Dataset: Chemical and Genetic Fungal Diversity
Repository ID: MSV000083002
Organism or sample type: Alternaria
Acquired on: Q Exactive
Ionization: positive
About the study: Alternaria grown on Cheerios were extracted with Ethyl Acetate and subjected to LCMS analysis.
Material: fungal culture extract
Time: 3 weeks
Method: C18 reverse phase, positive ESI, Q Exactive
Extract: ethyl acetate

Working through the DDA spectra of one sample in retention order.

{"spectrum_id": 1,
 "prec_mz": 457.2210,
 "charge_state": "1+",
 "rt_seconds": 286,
 "ions": {"439.2101": [100, "C26H31O6+ (H2O lost)"],"457.2202": [63, "C26H33O7+ precursor"],"413.1943": [32, "C24H29O6+ (C2H4O lost)"],"121.1009": 31,"367.2256": [29, "C24H31O3+ (C2H2O4 lost)"],"245.1166": [23, "C15H17O3+"],"277.1062": [20, "C15H17O5+ (C11H16O2 lost)"],"219.1010": [19, "C13H15O3+"],"93.0697": [19, "C7H9+"],"259.0958": [16, "C15H15O4+ (C11H18O3 lost)"],"440.2134": 14,"174.0670": [14, "C11H10O2+•"],"203.1062": [12, "C13H15O2+"],"341.2102": [11, "C22H29O3+ (C4H4O4 lost)"],"107.0853": [10, "C8H11+"],"145.0644": [10, "C10H9O+"],"421.1996": [9, "C26H29O5+ (2 H2O lost)"],"233.1161": [9, "C14H17O3+"]}}
Result: Best ion formula, uncertain: C26H33O7+. Estimated probability 0.83.

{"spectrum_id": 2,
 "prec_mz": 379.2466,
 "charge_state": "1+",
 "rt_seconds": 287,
 "ions": {"343.2257": [100, "C22H31O3+ (2 H2O lost)"],"189.1633": [78, "C14H21+ (C8H14O5 lost)"],"123.0437": [75, "C7H7O2+"],"361.2367": [52, "C22H33O4+ (H2O lost)"],"95.0475": 51,"155.0699": [50, "C8H11O3+"],"121.0993": 45,"187.1477": [39, "C14H19+ (C8H16O5 lost)"],"311.1996": [34, "C21H27O2+ (CH8O3 lost)"],"109.0994": 34,"119.0837": 27,"145.1008": [27, "C11H13+"],"147.1164": [24, "C11H15+"],"235.1318": [23, "C14H19O3+ (C8H16O2 lost)"],"293.1891": [21, "C21H25O+ (CH10O4 lost)"],"225.1270": 19,"133.1009": [19, "C10H13+"],"125.0578": 18}}
Result: Likely formula C22H34O5 ([M+H]+, ion C22H35O5+). Class: Prenol lipids. Estimated probability 0.98.

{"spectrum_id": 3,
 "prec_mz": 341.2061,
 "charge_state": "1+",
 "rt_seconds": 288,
 "ions": {"125.0958": [100, "C8H13O+"],"97.1009": [88, "C7H13+"],"252.1588": [82, "C14H22NO3+ (C3H7NO2 lost)"],"224.1638": [28, "C13H22NO2+ (C4H7NO3 lost)"],"128.0702": [22, "C6H10NO2+"],"167.1425": [17, "C11H19O+ (C6H10N2O4 lost)"],"90.0547": [17, "C3H8NO2+"],"270.1694": [16, "C14H24NO4+ (C3H5NO lost)"],"197.0915": [15, "C9H13N2O3+ (C8H16O2 lost)"],"169.1582": [14, "C11H21O+ (C6H8N2O4 lost)"],"55.0544": [12, "C4H7+"],"127.0498": [11, "C5H7N2O2+"],"173.0553": [9, "C6H9N2O4+ (C11H20O lost)"],"341.2061": [8, "C17H29N2O5+ precursor"],"100.0754": [8, "C5H10NO+"],"156.1016": [8, "C8H14NO2+ (C9H15NO3 lost)"],"206.1534": [7, "C13H20NO+ (C4H9NO4 lost)"],"147.0760": [7, "C5H11N2O3+ (C12H18O2 lost)"]}}
Result: Best ion formula, uncertain: C17H29N2O5+. Estimated probability 0.81.

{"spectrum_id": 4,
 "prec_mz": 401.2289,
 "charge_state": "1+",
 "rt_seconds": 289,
 "ions": {"401.2295": [100, "C22H34NaO5+ precursor"],"247.1662": [73, "C14H24NaO2+ (C8H10O3 lost)"],"248.1696": 7,"177.0519": [6, "C8H10NaO3+"],"201.1633": [5, "C15H21+"],"107.0853": 2,"81.0697": 2,"145.1008": 2,"105.0695": 2,"95.0854": 2,"121.1010": 2,"99.0803": 2,"196.0962": 2,"93.0697": 2,"79.0541": 1}}
Result: Likely formula C22H34O5 ([M+Na]+, ion C22H34NaO5+). Class: Prenol lipids. Estimated probability 0.95.
Ranked candidates for C22H34O5 [M+Na]+: Tricycloalternarene 7b, COC1CCC2=C(CC3C(C(C)CCC(O)C(C)(C)O)=CCC3(C)O2)C1=O 0.09 | Tricycloalternarene 7a, COC1CCC(=O)C2=C1OC1(C)CC=C(C(C)CCC(O)C(C)(C)O)C1C2 0.07 | something else 0.84

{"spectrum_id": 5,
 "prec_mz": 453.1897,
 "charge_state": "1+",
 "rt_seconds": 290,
 "ions": {"107.0853": [100, "C8H11+"],"79.0541": [99, "C6H7+"],"107.0489": [89, "C7H7O+"],"135.0801": [66, "C9H11O+"],"453.1895": [57, "C26H29O7+ precursor"],"179.1063": [40, "C11H15O2+"],"275.0907": [19, "C15H15O5+ (C11H14O2 lost)"],"91.0540": [14, "C7H7+"],"161.0957": [14, "C11H13O+"],"133.1009": [14, "C10H13+"],"105.0697": [10, "C8H9+"],"93.0697": [8, "C7H9+"],"117.0695": [8, "C9H9+"],"95.0489": [5, "C6H7O+"],"119.0488": [5, "C8H7O+"],"119.0853": [5, "C9H11+"],"231.0646": [5, "C13H11O4+"],"381.1682": [4, "C23H25O5+ (C3H4O2 lost)"]}}
Result: Best ion formula, uncertain: C26H29O7+. Estimated probability 0.80.

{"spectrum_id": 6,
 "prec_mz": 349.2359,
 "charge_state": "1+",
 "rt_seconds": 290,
 "ions": {"349.2365": [100, "C21H33O4+ precursor"],"81.0697": [51, "C6H9+"],"221.1164": [49, "C13H17O3+ (C8H16O lost)"],"123.0437": [44, "C7H7O2+"],"331.2256": [40, "C21H31O3+ (H2O lost)"],"109.1010": [38, "C8H13+"],"95.0853": [35, "C7H11+"],"209.1895": [34, "C14H25O+ (C7H8O3 lost)"],"313.2151": [33, "C21H29O2+ (2 H2O lost)"],"141.0544": [28, "C7H9O3+"],"95.0489": [27, "C6H7O+"],"85.0646": [24, "C5H9O+"],"203.1062": [23, "C13H15O2+ (C8H18O2 lost)"],"185.0958": [21, "C13H13O+ (C8H20O3 lost)"],"99.0803": [20, "C6H11O+"],"107.0853": [17, "C8H11+"],"295.2044": [16, "C21H27O+ (3 H2O lost)"],"253.1581": [15, "C18H21O+ (C3H12O3 lost)"]}}
Result: Composition C21H33O4+; not identified further. Estimated probability 1.00.

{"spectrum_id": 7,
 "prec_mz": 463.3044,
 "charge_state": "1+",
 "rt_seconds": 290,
 "ions": {"285.1842": [100, "C19H25O2+ (C8H18O4 lost)"],"303.1945": [87, "C19H27O3+ (C8H16O3 lost)"],"445.2936": [59, "C27H41O5+ (H2O lost)"],"463.3062": [56, "C27H43O6+ precursor"],"267.1736": 33,"85.0646": [22, "C5H9O+"],"113.0594": [20, "C6H9O2+"],"249.1632": [18, "C19H21+"],"427.2823": [17, "C27H39O4+ (2 H2O lost)"],"387.2516": [15, "C24H35O4+ (C3H8O2 lost)"],"286.1882": 11,"409.2723": [10, "C27H37O3+ (3 H2O lost)"],"107.0853": [10, "C8H11+"],"95.0854": [9, "C7H11+"],"145.1008": [9, "C11H13+"],"304.1978": 9,"133.1008": [9, "C10H13+"],"239.1790": [8, "C18H23+"]}}
Result: Composition C27H43O6+; not identified further. Class: Steroids and steroid derivatives. Estimated probability 1.00.

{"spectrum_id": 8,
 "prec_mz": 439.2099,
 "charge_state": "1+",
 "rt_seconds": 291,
 "ions": {"439.2121": [100, "C26H31O6+ precursor"],"121.1009": 38,"367.2258": [26, "C24H31O3+ (C2O3 lost)"],"245.1164": [22, "C15H17O3+ (C11H14O3 lost)"],"93.0697": [22, "C7H9+"],"277.1063": [16, "C15H17O5+ (C11H14O lost)"],"259.0967": [15, "C15H15O4+ (C11H16O2 lost)"],"174.0671": [15, "C11H10O2+•"],"219.1009": [14, "C13H15O3+"],"203.1062": [13, "C13H15O2+"],"133.1010": [11, "C10H13+"],"161.0957": [11, "C11H13O+"],"107.0853": [11, "C8H11+"],"145.0645": [11, "C10H9O+"],"187.0750": [10, "C12H11O2+"],"119.0853": [9, "C9H11+"],"421.2024": 9,"159.0802": [9, "C11H11O+"]}}
Result: Precursor ion composition C26H31O6+; no structure assigned.

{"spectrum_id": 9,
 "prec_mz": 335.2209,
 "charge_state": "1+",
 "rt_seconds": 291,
 "ions": {"317.2098": [100, "C20H29O3+ (H2O lost)"],"335.2204": [100, "C20H31O4+ precursor"],"257.0802": 68,"141.0654": 44,"257.1892": [37, "C18H25O+ (C2H6O3 lost)"],"299.1993": [36, "C20H27O2+ (2 H2O lost)"],"287.1999": [34, "C19H27O2+ (CH4O2 lost)"],"161.0957": [31, "C11H13O+ (C9H18O3 lost)"],"113.0707": 31,"163.1113": [29, "C11H15O+ (C9H16O3 lost)"],"294.0618": 28,"95.0853": [25, "C7H11+"],"123.0437": [25, "C7H7O2+"],"123.0802": [23, "C8H11O+"],"95.0489": [23, "C6H7O+"],"109.1010": [21, "C8H13+"],"119.0852": [21, "C9H11+"],"105.0697": [20, "C8H9+"]}}
Result: Composition C20H31O4+; not identified further. Estimated probability 0.99.

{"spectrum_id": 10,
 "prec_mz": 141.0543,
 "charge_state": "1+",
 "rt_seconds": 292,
 "ions": {"141.0543": [100, "C7H9O3+ precursor"],"95.0489": [18, "C6H7O+ (CH2O2 lost)"],"123.0438": [13, "C7H7O2+ (H2O lost)"],"55.0180": [9, "C3H3O+ (C4H6O2 lost)"],"67.0542": [6, "C5H7+ (C2H2O3 lost)"],"100.0392": 2,"95.0855": 1,"97.0649": [1, "C6H9O+ (CO2 lost)"],"115.0387": [1, "C5H7O3+ (C2H2 lost)"],"70.0651": 1,"97.0282": [1, "C5H5O2+ (C2H4O lost)"],"96.0524": 1,"97.0759": 1,"81.0697": 1,"113.0594": [1, "C6H9O2+ (CO lost)"],"81.0333": [1, "C5H5O+ (C2H4O2 lost)"],"71.0490": [1, "C4H7O+ (C3H2O2 lost)"],"72.0806": 1}}
Result: Composition C7H9O3+; not identified further. Estimated probability 1.00.

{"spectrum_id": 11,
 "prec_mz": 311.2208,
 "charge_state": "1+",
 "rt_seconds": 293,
 "ions": {"293.2107": [100, "C18H29O3+ (H2O lost)"],"275.2000": [40, "C18H27O2+ (2 H2O lost)"],"71.0854": [35, "C5H11+"],"99.0803": [35, "C6H11O+"],"81.0697": [26, "C6H9+"],"95.0853": [25, "C7H11+"],"109.1010": [23, "C8H13+"],"139.1115": [22, "C9H15O+ (C9H16O3 lost)"],"125.0959": [21, "C8H13O+ (C10H18O3 lost)"],"163.1113": [20, "C11H15O+ (C7H16O3 lost)"],"151.1114": [20, "C10H15O+ (C8H16O3 lost)"],"67.0542": [20, "C5H7+"],"177.1271": [19, "C12H17O+ (C6H14O3 lost)"],"93.0697": [19, "C7H9+"],"133.1009": [18, "C10H13+ (C8H18O4 lost)"],"107.0853": [17, "C8H11+"],"121.1009": 16,"83.0853": [16, "C6H11+"]}}
Result: Composition C18H31O4+; not identified further. Estimated probability 1.00.

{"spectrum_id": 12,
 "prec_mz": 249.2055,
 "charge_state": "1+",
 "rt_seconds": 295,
 "ions": {"59.0493": [100, "C3H7O+ (C10H22O3 lost)"],"57.0701": [15, "C4H9+ (C9H20O4 lost)"],"115.1115": [8, "C7H15O+ (C6H14O3 lost)"],"147.0804": 5,"231.1373": 5,"95.0853": [5, "C7H11+ (C6H18O4 lost)"],"81.0697": [4, "C6H9+ (C7H20O4 lost)"],"109.1010": 4,"93.0697": 4,"123.0804": 3,"205.0849": 3,"191.0700": 3,"119.0856": 3,"121.1009": 3,"231.0638": 3,"121.0645": 3,"203.1431": 3,"173.1531": 3}}
Result: Likely formula C13H28O4 ([M+H]+, ion C13H29O4+). Class: Organooxygen compounds. Estimated probability 0.94.
Ranked candidates for C13H28O4 [M+H]+: 2-[2-(2-butoxypropoxy)propoxy]propan-1-ol, CCCCOC(C)COC(C)COC(C)CO 0.06 | 3-[3-(3-butoxypropoxy)propoxy]propan-1-ol, CCCCOCCCOCCCOCCCO 0.06 | something else 0.88

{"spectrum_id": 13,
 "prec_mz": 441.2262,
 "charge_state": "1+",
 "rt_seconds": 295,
 "ions": {"441.2257": [100, "C26H33O6+ precursor"],"219.1010": [33, "C13H15O3+"],"57.0701": [22, "C4H9+"],"190.0984": [9, "C12H14O2+•"],"175.0749": [4, "C11H11O2+"],"93.0697": [3, "C7H9+"],"85.0646": [3, "C5H9O+"],"121.0645": [3, "C8H9O+"],"177.0906": [3, "C11H13O2+"],"91.0540": [3, "C7H7+"],"220.1045": 3,"311.1634": [2, "C20H23O3+ (C6H10O3 lost)"],"263.1425": [2, "C19H19O+ (C7H14O5 lost)"],"145.0645": [2, "C10H9O+"],"247.0954": [2, "C14H15O4+ (C12H18O2 lost)"],"174.0670": 2,"191.1056": [2, "C12H15O2+"],"267.1375": [2, "C18H19O2+ (C8H14O4 lost)"]}}
Result: Best ion formula, uncertain: C26H33O6+. Estimated probability 0.79.

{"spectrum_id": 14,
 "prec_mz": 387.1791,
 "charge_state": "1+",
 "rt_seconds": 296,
 "ions": {"387.1791": [100, "C22H27O6+ precursor"],"315.1945": [21, "C20H27O3+ (C2O3 lost)"],"111.0802": [12, "C7H11O+"],"174.0672": [12, "C11H10O2+•"],"299.1635": [11, "C19H23O3+ (C3H4O3 lost)"],"259.0960": [6, "C15H15O4+ (C7H12O2 lost)"],"55.0181": [4, "C3H3O+"],"173.0594": [4, "C11H9O2+"],"187.0750": [4, "C12H11O2+"],"271.1687": [4, "C18H23O2+ (C4H4O4 lost)"],"343.1524": [4, "C20H23O5+ (C2H4O lost)"],"215.0698": [4, "C13H11O3+ (C9H16O3 lost)"],"277.1064": [3, "C15H17O5+ (C7H10O lost)"],"145.0645": [2, "C10H9O+"],"159.0801": [2, "C11H11O+"],"359.1840": [2, "C21H27O5+ (CO lost)"],"316.1981": 2,"201.0907": [2, "C13H13O2+ (C9H14O4 lost)"]}}
Result: Composition C22H27O6+; not identified further. Estimated probability 1.00.

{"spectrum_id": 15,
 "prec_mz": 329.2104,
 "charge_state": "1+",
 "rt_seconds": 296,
 "ions": {"329.2104": [100, "C21H29O3+ precursor"],"311.1996": [43, "C21H27O2+ (H2O lost)"],"293.1888": [34, "C21H25O+ (2 H2O lost)"],"265.1945": [29, "C20H25+ (CH2O2 + H2O lost)"],"223.1477": [23, "C17H19+ (C4H10O3 lost)"],"209.1320": [23, "C16H17+ (C5H12O3 lost)"],"211.1476": [19, "C16H19+ (C5H10O3 lost)"],"145.0988": 18,"159.1165": [16, "C12H15+ (C9H14O3 lost)"],"173.1321": [16, "C13H17+ (C8H12O3 lost)"],"275.1785": [16, "C21H23+ (3 H2O lost)"],"107.0834": 15,"171.1163": [14, "C13H15+ (C8H14O3 lost)"],"195.1165": [14, "C15H15+ (C6H14O3 lost)"],"133.0989": 14,"95.0835": 13,"157.1008": [13, "C12H13+ (C9H16O3 lost)"],"283.2051": [12, "C20H27O+ (CH2O2 lost)"]}}
Result: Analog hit: 5,9-dimethyltetracyclo[11.2.1.0,.0,]hexadecane-5,14-dicarboxylic acid | CC1(C(=O)O)CCCC2(C)C3CCC4CC3(CCC12)CC4C(=O)O | [M+H-H2O]+ | delta +12.0000 | +C. That gives C21H29O3+. The scaffold is a hypothesis.

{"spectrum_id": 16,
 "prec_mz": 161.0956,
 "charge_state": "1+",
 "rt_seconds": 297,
 "ions": {"161.0957": [100, "C11H13O+ precursor"],"105.0697": [21, "C8H9+ (C3H4O lost)"],"133.1009": [20, "C10H13+ (CO lost)"],"91.0541": [17, "C7H7+ (C4H6O lost)"],"133.0646": [11, "C9H9O+ (C2H4 lost)"],"119.0489": [7, "C8H7O+ (C3H6 lost)"],"119.0854": [6, "C9H11+ (C2H2O lost)"],"146.0724": [6, "C10H10O+•"],"138.0339": 5,"107.0489": [5, "C7H7O+ (C4H6 lost)"],"143.0852": [4, "C11H11+ (H2O lost)"],"55.0180": [2, "C3H3O+ (C8H10 lost)"],"120.0806": 2,"81.0696": [2, "C6H9+ (C5H4O lost)"],"132.0567": 2,"93.0697": [2, "C7H9+ (C4H4O lost)"],"121.0647": [2, "C8H9O+ (C3H4 lost)"],"131.0855": [2, "C10H11+ (CH2O lost)"]}}
Result: Composition C11H13O+; not identified further. Estimated probability 1.00.

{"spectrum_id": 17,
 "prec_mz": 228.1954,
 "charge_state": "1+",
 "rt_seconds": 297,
 "ions": {"95.0854": [100, "C7H11+ (C6H15NO2 lost)"],"109.1010": [73, "C8H13+ (C5H13NO2 lost)"],"175.1478": [69, "C13H19+ (2 H2O + NH3 lost)"],"83.0854": [46, "C6H11+ (C7H15NO2 lost)"],"81.0698": [43, "C6H9+ (C7H17NO2 lost)"],"193.1584": [34, "C13H21O+ (H2O + NH3 lost)"],"97.1010": [34, "C7H13+ (C6H13NO2 lost)"],"67.0542": [28, "C5H7+ (C8H19NO2 lost)"],"133.1010": [23, "C10H13+ (C3H13NO2 lost)"],"69.0698": [22, "C5H9+ (C8H17NO2 lost)"],"119.0853": [18, "C9H11+ (C4H15NO2 lost)"],"55.0544": [17, "C4H7+ (C9H19NO2 lost)"],"228.1960": [15, "C13H26NO2+ precursor"],"151.1478": [13, "C11H19+ (C2H7NO2 lost)"],"147.1165": [13, "C11H15+ (C2H11NO2 lost)"],"93.0697": [13, "C7H9+ (C6H17NO2 lost)"],"111.0802": [12, "C7H11O+ (C6H15NO lost)"],"211.1687": [12, "C13H23O2+ (NH3 lost)"]}}
Result: Composition C13H26NO2+; not identified further. Class: Fatty Acyls. Estimated probability 1.00.

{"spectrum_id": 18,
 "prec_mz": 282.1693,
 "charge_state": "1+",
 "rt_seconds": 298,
 "ions": {"123.0802": [100, "C8H11O+ (C7H13NO3 lost)"],"165.1271": [75, "C11H17O+ (C4H7NO3 lost)"],"95.0853": [40, "C7H11+ (C8H13NO4 lost)"],"186.0757": [25, "C8H12NO4+ (C7H12 lost)"],"282.1694": [24, "C15H24NO4+ precursor"],"88.0391": [18, "C3H6NO2+ (C12H18O2 lost)"],"158.0809": [15, "C7H12NO3+ (C8H12O lost)"],"137.1323": [12, "C10H17+ (C5H7NO4 lost)"],"147.1165": [12, "C11H15+ (C4H9NO4 lost)"],"130.0860": [10, "C6H12NO2+ (C9H12O2 lost)"],"69.0334": [9, "C4H5O+"],"264.1588": [8, "C15H22NO3+ (H2O lost)"],"69.0698": [7, "C5H9+"],"97.1010": [6, "C7H13+ (C8H11NO4 lost)"],"167.1427": [6, "C11H19O+ (C4H5NO3 lost)"],"125.0959": [6, "C8H13O+ (C7H11NO3 lost)"],"90.0548": [5, "C3H8NO2+ (C12H16O2 lost)"],"166.1304": 5}}
Result: Composition C15H24NO4+; not identified further. Estimated probability 1.00.

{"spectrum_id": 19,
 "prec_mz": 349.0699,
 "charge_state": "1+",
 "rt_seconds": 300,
 "ions": {"349.0695": [100, "C20H13O6+ precursor"],"303.0643": [15, "C19H11O4+ (CH2O2 lost)"],"279.0645": [9, "C17H11O4+ (C3H2O2 lost)"],"293.0439": [8, "C17H9O5+ (C3H4O lost)"],"55.0181": [5, "C3H3O+"],"331.0592": [5, "C20H11O5+ (H2O lost)"],"321.0745": [5, "C19H13O5+ (CO lost)"],"249.0537": [4, "C16H9O3+ (C4H4O3 lost)"],"266.0566": [2, "C16H10O4+•"],"304.0678": 2,"275.0699": [2, "C18H11O3+ (C2H2O3 lost)"],"109.1010": 2,"173.1168": 1,"287.0692": [1, "C19H11O3+ (CH2O3 lost)"],"277.0690": 1,"331.1920": 1,"249.0760": 1,"95.0853": 1}}
Result: Likely formula C20H12O6 ([M+H]+, ion C20H13O6+). Estimated probability 0.96.
Ranked candidates for C20H12O6 [M+H]+: Hortein, O=C1CCC(=O)c2c1c(O)c(O)c1c2-c2ccc(O)c3c(O)ccc-1c23 0.20 | something else 0.80

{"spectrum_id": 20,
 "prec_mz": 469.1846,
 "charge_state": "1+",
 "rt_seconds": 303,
 "ions": {"275.0901": [100, "C15H15O5+ (C11H14O3 lost)"],"274.0829": [80, "C15H14O5+•"],"469.1846": [26, "C26H29O8+ precursor"],"276.0934": 19,"133.1009": [14, "C10H13+"],"161.0957": [12, "C11H13O+"],"177.0902": [11, "C11H13O2+"],"57.0701": [11, "C4H9+"],"202.0619": [11, "C12H10O3+•"],"231.0645": [11, "C13H11O4+"],"437.1945": 9,"91.0540": [9, "C7H7+"],"219.1009": [9, "C13H15O3+"],"105.0696": [8, "C8H9+"],"174.0672": 7,"121.1009": 7,"425.1960": [6, "C25H29O6+ (CO2 lost)"],"134.1043": 6}}
Result: Composition C26H29O8+; not identified further. Estimated probability 0.92.
